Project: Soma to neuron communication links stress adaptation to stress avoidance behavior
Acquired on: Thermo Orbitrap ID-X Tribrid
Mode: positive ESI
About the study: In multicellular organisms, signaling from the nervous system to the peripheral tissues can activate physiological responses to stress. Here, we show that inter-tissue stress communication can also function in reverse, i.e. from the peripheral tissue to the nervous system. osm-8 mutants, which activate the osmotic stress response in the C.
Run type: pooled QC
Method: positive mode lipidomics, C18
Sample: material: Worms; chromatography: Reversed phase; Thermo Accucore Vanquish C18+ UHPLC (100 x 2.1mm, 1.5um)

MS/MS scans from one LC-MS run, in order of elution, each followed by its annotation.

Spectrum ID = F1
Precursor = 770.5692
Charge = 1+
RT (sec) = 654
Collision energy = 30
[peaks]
  184.0734	100 (C5H15NO4P+)
Annotation: C43H81NO8P+; most likely C43H80NO8P as [M+H]+. No structure assigned.

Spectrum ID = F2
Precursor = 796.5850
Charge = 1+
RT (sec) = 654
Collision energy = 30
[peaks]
  184.0733	100 (C5H15NO4P+)
Annotation: Tentative composition C45H83NO8P+.

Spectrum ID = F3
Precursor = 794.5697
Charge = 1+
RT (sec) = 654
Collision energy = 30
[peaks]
  184.0732	100 (C5H15NO4P+)
  625.5192	34 (C41H69O4+ (C4H12NO4P lost))
  170.0577	10 (C4H13NO4P+)
  185.0762	6
  95.0854	5 (C7H11+)
  86.0964	4 (C5H12N+)
  626.5208	3
Annotation: C45H81NO8P+; most likely C45H80NO8P as [M+H]+. No structure assigned.

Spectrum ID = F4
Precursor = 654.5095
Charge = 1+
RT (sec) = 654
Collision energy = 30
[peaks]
  335.2581	100 (C21H35O3+)
  95.0853	65 (C7H11+)
  93.0700	47 (C7H9+)
  79.0546	45 (C6H7+)
  121.1012	38 (C9H13+)
  131.0867	37
  91.0540	34 (C7H7+)
  117.0692	33 (C9H9+)
  601.4545	33
  107.0855	32 (C8H11+)
  91.0607	30
  501.2504	29
Annotation: C41H68NO5+; most likely C41H64O5 as [M+NH4]+. No structure assigned. Likely class: Glycerolipids.

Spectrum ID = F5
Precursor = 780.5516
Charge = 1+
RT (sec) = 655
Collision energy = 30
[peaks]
  146.9817	100 (C2H5NaO4P+)
  597.4855	79
  721.4769	42 (C39H71NaO8P+ (C3H9N lost))
  575.5026	34 (C37H67O4+)
  86.0963	26 (C5H12N+)
  780.5491	21 (C42H80NNaO8P+ (precursor))
  184.0726	12
  598.4893	8
  611.5035	6 (C40H67O4+ (C2H13NNaO4P lost))
  576.5100	5
  83.0858	5 (C6H11+)
  121.1018	4 (C9H13+)
  722.4841	4
  109.1019	3
Annotation: C42H80NNaO8P+; most likely C42H80NO8P as [M+Na]+. No structure assigned.

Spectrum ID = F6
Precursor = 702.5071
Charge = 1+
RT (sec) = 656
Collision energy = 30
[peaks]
  561.4869	100 (C36H65O4+ (C2H8NO4P lost))
  562.4916	16
  133.0861	12
  109.1006	9 (C8H13+)
  89.0598	9
  81.0699	9 (C6H9+)
  95.0853	8 (C7H11+)
  97.1007	7 (C7H13+)
  135.1169	7 (C10H15+)
  123.1164	7 (C9H15+)
Annotation: phosphatidylethanolamine; PE 33:2; C38H72NO8P; [M+H]+.

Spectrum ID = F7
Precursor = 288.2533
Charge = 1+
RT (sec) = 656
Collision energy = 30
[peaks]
  106.0859	100 (C4H12NO2+ (C12H22O lost))
  88.0757	39 (C4H10NO+)
  227.1987	19
  100.8990	16
Annotation: [M+H]+ of C16H33NO3: Lauryl diethanolamide, CCCCCCCCCCCC(=O)N(CCO)CCO, or an isomer much like it.
Possible structures for C16H33NO3 [M+H]+ (probability): Lauryl diethanolamide, CCCCCCCCCCCC(=O)N(CCO)CCO: 0.16 | not listed: 0.84

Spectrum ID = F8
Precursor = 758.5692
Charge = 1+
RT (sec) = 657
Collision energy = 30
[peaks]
  184.0734	100 (C5H15NO4P+)
Annotation: Lipid PC 34:2 (C42H80NO8P, [M+H]+); chains and positions are not fixed.

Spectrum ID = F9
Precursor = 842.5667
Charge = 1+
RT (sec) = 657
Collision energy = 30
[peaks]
  659.5005	100
  146.9816	60 (C2H5NaO4P+)
  783.4924	29 (C44H73NaO8P+ (C3H9N lost))
  842.5667	16 (C47H82NNaO8P+ (precursor))
  660.5051	11
  637.5191	9 (C42H69O4+)
  353.3071	6
  184.0734	4
  487.2237	4
Annotation: C47H82NNaO8P+; most likely C47H82NO8P as [M+Na]+. No structure assigned.

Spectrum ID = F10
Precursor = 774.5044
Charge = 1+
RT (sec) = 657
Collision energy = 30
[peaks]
  633.4850	100
  164.0080	61 (C2H8NNaO4P+)
  120.9661	31
  731.4565	24
  184.0735	17
  611.5023	14 (C40H67O4+ (C2H7NNaO4P lost))
  774.5004	14 (C42H74NNaO8P+ (precursor))
  634.4890	9
  186.0787	8
  185.0760	7
  429.2422	6
  566.8884	5
  107.9530	4
  605.7263	4
  162.8848	4
Annotation: Composition C42H74NNaO8P+; not identified further.

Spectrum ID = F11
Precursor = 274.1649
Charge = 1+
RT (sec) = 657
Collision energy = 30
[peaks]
  239.1273	100 (C13H19O4+ (H2O + NH3 lost))
  211.1315	84
  77.8988	83
  109.0653	81 (C7H9O+ (C6H15NO4 lost))
  113.0597	75 (C6H9O2+ (C7H15NO3 lost))
Annotation: Composition C13H24NO5+; not identified further.

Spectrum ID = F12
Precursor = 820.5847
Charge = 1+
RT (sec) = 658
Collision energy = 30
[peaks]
  184.0734	100 (C5H15NO4P+)
Annotation: C47H83NO8P+; most likely C47H82NO8P as [M+H]+. No structure assigned.

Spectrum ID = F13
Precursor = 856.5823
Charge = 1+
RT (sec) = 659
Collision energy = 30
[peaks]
  673.5146	100
  146.9818	44 (C2H5NaO4P+)
  184.0731	40
  699.1918	26
  119.0274	25
  117.9735	22
Annotation: Lipid PC 40:6 (C48H84NO8P, [M+Na]+); chains and positions are not fixed. This ion alone may not settle the call.

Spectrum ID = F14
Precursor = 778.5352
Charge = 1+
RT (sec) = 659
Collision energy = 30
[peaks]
  778.5332	100 (C42H78NNaO8P+ (precursor))
  184.0719	95 (C9H12O4+•)
  401.9622	77
  161.1300	66
  109.8923	61
  164.9548	58 (CH3NaO6P+)
Annotation: Composition C42H78NNaO8P+; not identified further. This ion alone may not settle the call.

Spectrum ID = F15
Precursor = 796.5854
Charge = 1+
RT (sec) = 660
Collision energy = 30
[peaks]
  184.0733	100 (C5H15NO4P+)
Annotation: C45H83NO8P+; most likely C45H82NO8P as [M+H]+. No structure assigned.

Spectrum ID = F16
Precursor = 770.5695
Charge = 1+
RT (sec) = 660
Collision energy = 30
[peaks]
  184.0733	100 (C5H15NO4P+)
Annotation: C43H81NO8P+; most likely C43H80NO8P as [M+H]+. No structure assigned. Likely class: Glycerophospholipids.

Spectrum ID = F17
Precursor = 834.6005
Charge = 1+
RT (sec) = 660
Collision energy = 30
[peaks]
  184.0733	100 (C5H15NO4P+)
Annotation: Lipid PC 40:6 (C48H84NO8P, [M+H]+); chains and positions are not fixed.

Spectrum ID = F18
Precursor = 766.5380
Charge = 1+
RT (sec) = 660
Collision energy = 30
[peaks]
  625.5188	100 (C41H69O4+ (C2H8NO4P lost))
  626.5196	15
  95.0854	12 (C7H11+)
  184.0735	7 (C5H15NO4P+)
  81.0699	7 (C6H9+)
  121.1010	7 (C9H13+)
  133.1015	6 (C10H13+)
  97.1010	6 (C7H13+)
  135.1167	5 (C10H15+)
  265.2524	5 (C18H33O+)
  161.1325	5 (C12H17+)
  109.1015	5 (C8H13+)
  105.0700	5 (C8H9+)
  107.0860	5 (C8H11+)
  91.0540	4 (C7H7+)
  131.0857	4
  119.0859	3
  93.0697	3
  641.4016	3
  202.2261	3
Annotation: Composition C43H77NO8P+; not identified further. Likely class: Glycerophospholipids.

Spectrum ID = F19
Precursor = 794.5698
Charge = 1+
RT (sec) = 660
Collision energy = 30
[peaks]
  184.0731	100 (C5H15NO4P+)
  625.5195	12 (C41H69O4+ (C4H12NO4P lost))
  548.9223	4
  612.7214	4
  547.2991	4
  170.0583	4
  203.0129	4
  88.9132	4
  95.0854	3
Annotation: Composition C45H81NO8P+; not identified further. Likely class: Glycerophospholipids.

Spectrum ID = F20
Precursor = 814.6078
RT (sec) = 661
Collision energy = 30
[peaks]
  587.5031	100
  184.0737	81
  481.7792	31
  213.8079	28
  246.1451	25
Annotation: No confident match or formula.

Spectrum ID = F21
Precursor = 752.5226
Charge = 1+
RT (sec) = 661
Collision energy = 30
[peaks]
  611.5030	100 (C40H67O4+ (C2H8NO4P lost))
  327.2892	56 (C20H39O3+)
  102.0911	34 (C5H12NO+)
  368.3523	21 (C23H46NO2+)
  95.0853	15 (C7H11+)
  81.0698	11 (C6H9+)
  109.1010	10 (C8H13+)
  123.1166	9 (C9H15+)
  369.3558	9
  612.5054	9
  131.0855	8 (C10H11+)
  119.0854	8 (C9H11+)
  93.0697	7 (C7H9+)
  91.0540	7 (C7H7+)
  97.1009	7 (C7H13+)
  201.1637	6 (C15H21+)
  117.0697	6 (C9H9+)
  325.2737	6 (C20H37O3+)
  83.0855	6 (C6H11+)
  145.1011	6 (C11H13+)
  105.0698	5 (C8H9+)
  121.1010	5 (C9H13+)
Annotation: Level 3: PE 37:5 | C42H74NO8P | [M+H]+.

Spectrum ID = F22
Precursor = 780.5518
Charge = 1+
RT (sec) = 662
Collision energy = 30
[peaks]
  146.9816	100 (C2H5NaO4P+)
  597.4893	58
  184.0736	49
  721.4777	46 (C39H71NaO8P+ (C3H9N lost))
  611.5051	41
  575.5081	38
  327.2876	30
  780.5536	30 (C42H80NNaO8P+ (precursor))
  625.5197	25 (C41H69O4+ (CH11NNaO4P lost))
  86.0967	23 (C5H12N+)
  95.0860	22 (C7H11+)
  170.0585	22
  199.1998	19
  92.0363	18
  522.4146	16 (C31H56NO5+)
  322.8126	15
Annotation: C42H80NNaO8P+; most likely C42H80NO8P as [M+Na]+. No structure assigned.

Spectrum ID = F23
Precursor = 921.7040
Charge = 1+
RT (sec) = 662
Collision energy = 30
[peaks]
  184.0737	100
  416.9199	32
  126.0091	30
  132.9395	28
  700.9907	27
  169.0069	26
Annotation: Unassigned.

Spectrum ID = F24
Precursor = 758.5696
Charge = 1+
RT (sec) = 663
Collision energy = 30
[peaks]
  184.0734	100 (C5H15NO4P+)
Annotation: Lipid PC 34:2 (C42H80NO8P, [M+H]+); chains and positions are not fixed.

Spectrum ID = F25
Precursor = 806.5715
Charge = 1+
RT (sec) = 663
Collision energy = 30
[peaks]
  184.0733	100 (C5H15NO4P+)
  637.5150	6 (C35H74O7P+ (C11H7NO lost))
  353.3054	5 (C22H41O3+)
  98.8541	4
  321.0394	4
  169.9856	3
  428.9996	3
  520.0477	3
  402.0806	3
Annotation: PC 38:6, C46H80NO8P, [M+H]+; phosphatidylcholine by its class-specific fragments.
